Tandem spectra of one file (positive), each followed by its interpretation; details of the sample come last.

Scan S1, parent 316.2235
TOP at m/z 157.1336 [C8H17N2O+],86.0965 [C5H12N+].
MID at m/z 185.1284 [C9H17N2O2+].
LOW at m/z 132.1019 [C6H14NO2+].
Call: C15H30N3O4+; most likely C15H29N3O4 as [M+H]+. No structure assigned. Eluted at 158 s.
Chance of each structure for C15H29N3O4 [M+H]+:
- 0.08 Ala-Ile-Ile, CCC(C)C(NC(=O)C(NC(=O)C(C)N)C(C)CC)C(=O)O
- 0.06 Ala-Ile-Leu, CCC(C)C(NC(=O)C(C)N)C(=O)NC(CC(C)C)C(=O)O
- 0.05 Ala-Leu-Ile, CCC(C)C(NC(=O)C(CC(C)C)NC(=O)C(C)N)C(=O)O
- 0.03 Ala-Leu-Leu, CC(C)CC(NC(=O)C(CC(C)C)NC(=O)C(C)N)C(=O)O
- 0.78 none of these

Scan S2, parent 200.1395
TOP at m/z 94.0652 [C6H8N+].
HIGH at m/z 86.0966 [C5H12N+].
MID at m/z 154.0863 [C8H12NO2+ loss of CH6N2],127.0325,140.0706 [C7H10NO2+ loss of C2H8N2],136.0757 [C8H10NO+ loss of CH8N2O],155.1179 [C8H15N2O+ loss of CH3NO].
LOW at m/z 141.1022 [C7H13N2O+ loss of C2H5NO],82.0653 [C5H8N+],87.0555 [C3H7N2O+].
Call: Tentative composition C9H18N3O2+. Eluted at 159 s.

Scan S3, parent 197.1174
TOP at m/z 179.1066 [C11H15O2+ loss of H2O],197.1171 [C11H17O3+ precursor].
HIGH at m/z 135.1168 [C10H15+ loss of CH2O3],107.0855 [C8H11+ loss of C3H6O3],133.1011 [C10H13+ loss of CH2O2 + H2O],161.0962 [C11H13O+ loss of 2 H2O].
MID at m/z 93.0699 [C7H9+].
LOW at m/z 105.0699 [C8H9+ loss of C3H8O3],151.1119 [C10H15O+ loss of CH2O2],119.0855 [C9H11+ loss of C2H6O3],121.0648 [C8H9O+ loss of C3H8O2].
Call: [M+H]+ of Loliolide (C11H16O3); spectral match. CC1(C)CC(O)CC2(C)OC(=O)C=C12. Eluted at 167 s.

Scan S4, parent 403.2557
TOP at m/z 143.1179 [C7H15N2O+],233.1497 [C10H21N2O4+],86.0965 [C5H12N+],74.0603 [C3H8NO+].
HIGH at m/z 171.1129 [C8H15N2O2+],187.1438 [C9H19N2O2+].
MID at m/z 132.1020 [C6H14NO2+],215.1391 [C10H19N2O3+],272.1603 [C12H22N3O4+],385.2449 [C18H33N4O5+ loss of H2O],75.0556 [C2H7N2O+],70.0655 [C4H8N+].
LOW at m/z 56.0500 [C3H6N+],169.1338 [C9H17N2O+],227.1381 [C11H19N2O3+],72.0810 [C4H10N+],173.1287 [C8H17N2O2+],254.1499 [C12H20N3O3+],129.1018 [C6H13N2O+],84.0809 [C5H10N+],120.0808 [C8H10N+],101.0710 [C4H9N2O+].
Call: C18H35N4O6+; most likely C18H34N4O6 as [M+H]+. No structure assigned. Likely class: Polypeptides. Eluted at 172 s.

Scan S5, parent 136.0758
TOP at m/z 136.0757 [C8H10NO+ precursor].
HIGH at m/z 91.0543 [C7H7+ loss of CH3NO].
MID at m/z 119.0492 [C8H7O+ loss of NH3],108.0808 [C7H10N+ loss of CO].
LOW at m/z 118.0652 [C8H8N+ loss of H2O],67.0546 [C5H7+ loss of C3H3NO],95.0493 [C6H7O+ loss of C2H3N],93.0699 [C7H9+ loss of HNCO],56.9653,94.0655 [C6H8N+ loss of C2H2O].
Call: Ion formula C8H10NO+; adduct and structure open. Eluted at 174 s.

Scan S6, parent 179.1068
TOP at m/z 179.1067 [C11H15O2+ precursor].
HIGH at m/z 133.1012 [C10H13+ loss of CH2O2].
MID at m/z 107.0856 [C8H11+ loss of C3H4O2],161.0962 [C11H13O+ loss of H2O].
LOW at m/z 93.0700 [C7H9+ loss of C4H6O2],105.0700 [C8H9+ loss of C3H6O2],121.0648 [C8H9O+ loss of C3H6O],91.0543 [C7H7+ loss of C4H8O2],119.0856 [C9H11+ loss of C2H4O2],135.1169 [C10H15+ loss of CO2],151.1117 [C10H15O+ loss of CO],137.0961 [C9H13O+ loss of C2H2O],109.1012 [C8H13+ loss of C3H2O2],95.0493 [C6H7O+ loss of C5H8O],137.0598 [C8H9O2+ loss of C3H6].
Call: Ion formula C11H15O2+; adduct and structure open. Eluted at 177 s.

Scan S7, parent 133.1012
TOP at m/z 133.1012 [C10H13+ precursor].
HIGH at m/z 105.0699 [C8H9+ loss of C2H4].
MID at m/z 87.0998,91.0543 [C7H7+ loss of C3H6],74.0240.
LOW at m/z 131.0857,64.9276,123.9642,106.0653,79.0544 [C6H7+ loss of C4H6],86.0965,93.0700 [C7H9+ loss of C3H4],87.0554,55.0547 [C4H7+ loss of C6H6].
Call: Ion formula C10H13+; adduct and structure open. Eluted at 180 s.

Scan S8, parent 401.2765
TOP at m/z 86.0965 [C5H12N+].
MID at m/z 72.0811 [C4H10N+],129.1022 [C6H13N2O+],185.1649 [C10H21N2O+],245.1858 [C12H25N2O3+].
LOW at m/z 157.0974 [C7H13N2O2+],270.1810 [C13H24N3O3+],70.0655 [C4H8N+],213.1597 [C11H21N2O2+].
Call: C19H37N4O5+; most likely C19H36N4O5 as [M+H]+. No structure assigned. Eluted at 180 s.

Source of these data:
Source given for the study: environmental samples
Instrument: Q Exactive
Sample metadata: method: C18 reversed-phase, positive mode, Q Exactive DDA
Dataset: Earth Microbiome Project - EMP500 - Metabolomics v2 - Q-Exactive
